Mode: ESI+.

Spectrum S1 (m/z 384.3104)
57.070 4.2
60.044 10.1
67.054 7.3
69.070 7.6
72.044 4.9
81.070 16.1 C6H9+
83.086 6.9 C6H11+
86.060 100.0 C4H8NO+
86.097 6.0
87.044 9.6 C4H7O2+
91.054 5.0 C7H7+
93.070 7.3 C7H9+
95.086 11.4 C7H11+
98.060 8.5
104.071 31.2 C4H10NO2+
107.086 5.6 C8H11+
109.101 18.7 C8H13+
116.071 23.0
119.086 6.8 C9H11+
121.101 8.6 C9H13+
123.117 3.7 C9H15+
131.082 7.4
133.102 6.5 C10H13+
135.117 5.6 C10H15+
145.101 5.0
147.117 4.2 C11H15+
149.133 5.3 C11H17+
157.101 4.2
161.096 3.9
161.132 3.8 C12H17+
173.133 3.7
175.149 3.6 C13H19+
263.238 5.5 C18H31O+
326.269 13.6
366.301 28.4 C22H40NO3+ loss of H2O
367.303 3.5
Best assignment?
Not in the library, but it fragments like FA 18:2 amide of gamma-aminobutyric acid offset by +18.0106 = +H2O. Ion formula C22H42NO4+. Treat the relationship as a lead only. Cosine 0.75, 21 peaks. tR 270 s. Collision energy 30.

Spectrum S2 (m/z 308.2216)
55.054 20.6 C4H7+
67.054 27.0 C5H7+
69.070 52.1 C5H9+
79.054 32.2 C6H7+
81.070 38.9 C6H9+
83.086 17.7 C6H11+
91.054 14.0 C7H7+
93.070 27.6 C7H9+
95.085 23.4 C7H11+
97.101 17.3 C7H13+
105.070 8.9 C8H9+
106.065 7.4 C7H8N+
107.086 12.9 C8H11+
108.081 21.1 C7H10N+
109.101 13.7 C8H13+
117.070 6.3 C9H9+
119.085 7.6 C9H11+
120.081 5.9 C8H10N+
121.101 15.1 C9H13+
123.117 9.9 C9H15+
125.096 15.0 C8H13O+
131.086 10.5 C10H11+
133.101 6.1 C10H13+
135.117 4.4 C10H15+
147.117 6.8 C11H15+
148.112 32.7 C10H14N+
149.132 4.4 C11H17+
159.117 6.2 C12H15+
176.143 15.4 C12H18N+
192.138 8.6 C12H18NO+
204.138 19.5 C13H18NO+
222.149 15.7 C13H20NO2+ loss of C5H10O
277.216 5.0
290.212 100.0 C18H28NO2+ loss of H2O
291.216 10.3
308.222 32.5 precursor
Annotation?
Composition C18H30NO3+; not identified further. tR 270 s. Collision energy 30.

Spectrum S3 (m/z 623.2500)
446.208 0.6
447.216 0.5
477.195 0.5
489.188 0.6
490.199 2.0
491.206 3.4
492.210 0.7
503.208 1.2
517.222 0.8
519.240 4.5
520.244 0.8
522.229 0.7
535.197 1.4 C31H27N4O5+ loss of C4H8O2
545.220 0.8
563.229 20.1 C33H31N4O5+ loss of C2H4O2
564.233 4.4
577.244 0.5
579.261 5.3 C34H35N4O5+ loss of CO2
580.263 1.0
594.212 0.5
595.251 0.9
605.238 1.8 C35H33N4O6+ loss of H2O
606.243 0.5
623.250 100.0 precursor
Which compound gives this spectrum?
Ion C35H35N4O7+, likely [M+H]+ of C35H34N4O7; structure open. Class: Tetrapyrroles and derivatives. tR 271 s. Collision energy 30.
Candidates for C35H34N4O7 [M+H]+, with the chance of each: 0.16 CCC1=C(C)c2cc3nc(cc4[nH]c(c5c6[nH]c(cc1n2)c(C)c6C(=O)OC5=O)C(CCC(=O)OC)C4C)C(C)=C3C=CC(=O)O; 0.08 C=CC1=C(C)C2=NC1=CC1=NC(=CC3=NC4=C(C5=NC(=C2)C(C)C5CCC(=O)O)C(O)(C(=O)OC)OC(=O)C4=C3C)C(CC)=C1C (in silico); 0.76 none of these

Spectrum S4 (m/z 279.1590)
55.054 11.7 C4H7+
57.070 16.4 C4H9+
67.054 61.1 C5H7+
69.070 24.0 C5H9+
71.086 10.1 C5H11+
79.054 7.6 C6H7+
81.070 95.0 C6H9+
83.086 20.2 C6H11+
93.070 13.5 C7H9+
95.085 100.0 C7H11+
97.101 13.2 C7H13+
105.070 5.0 C8H9+
107.085 13.9 C8H11+
109.101 83.5 C8H13+
119.085 8.7 C9H11+
121.101 19.6 C9H13+
123.080 5.1 C8H11O+
123.117 47.5 C9H15+
133.101 11.2 C10H13+
135.117 15.5 C10H15+
137.096 5.1 C9H13O+
137.133 17.7 C10H17+
141.128 7.2 C9H17O+
147.117 11.0 C11H15+
149.023 31.7 C8H5O3+
149.133 11.1 C11H17+
151.148 7.7 C11H19+
153.127 5.1 C10H17O+
161.133 9.6 C12H17+
163.148 5.9 C12H19+
173.133 5.0 C13H17+
175.148 5.2 C13H19+
243.211 5.5
245.226 22.0
261.221 12.0
263.237 29.5
Annotation?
Ion C16H23O4+, likely [M+H]+ of C16H22O4; structure open. tR 271 s. Collision energy 30.

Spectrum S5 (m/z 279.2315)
55.054 11.3 C4H7+
57.070 10.8 C4H9+
67.054 64.9 C5H7+
68.058 7.1
69.070 25.9 C5H9+
71.085 6.3 C5H11+
81.070 93.5 C6H9+
82.073 10.1
83.086 23.5 C6H11+
93.070 9.8 C7H9+
95.085 100.0 C7H11+
96.089 13.4
97.101 15.6 C7H13+
100.076 7.0
105.070 6.0 C8H9+
107.086 10.3 C8H11+
109.101 88.2 C8H13+
110.104 14.9
114.091 7.8
119.085 9.2 C9H11+
121.101 15.0 C9H13+
123.117 47.2 C9H15+
124.120 8.0
133.101 13.2 C10H13+
135.117 12.4 C10H15+
137.132 13.0 C10H17+
147.117 10.8 C11H15+
149.132 9.0 C11H17+
161.132 8.5 C12H17+
163.148 7.0 C12H19+
165.164 6.1 C12H21+
175.148 6.2 C13H19+
179.179 6.3 C13H23+
245.226 33.8
263.237 38.1
279.232 46.9 precursor
What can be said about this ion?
Composition C18H31O2+; not identified further. Class: Fatty Acyls. tR 272 s. Collision energy 30.

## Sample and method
Sample origin: Medicago sativa (alfalfa silage)
MS platform: Thermo Orbitrap Exploris 120
Treatment: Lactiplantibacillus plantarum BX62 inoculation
Material: alfalfa silage
Method: positive mode
Sample metadata: chromatography: Reversed phase; Phenomenex Kinetex HILIC (50 x 2.1 mm, 2.6 μm); sample source: BX62 Silage
Data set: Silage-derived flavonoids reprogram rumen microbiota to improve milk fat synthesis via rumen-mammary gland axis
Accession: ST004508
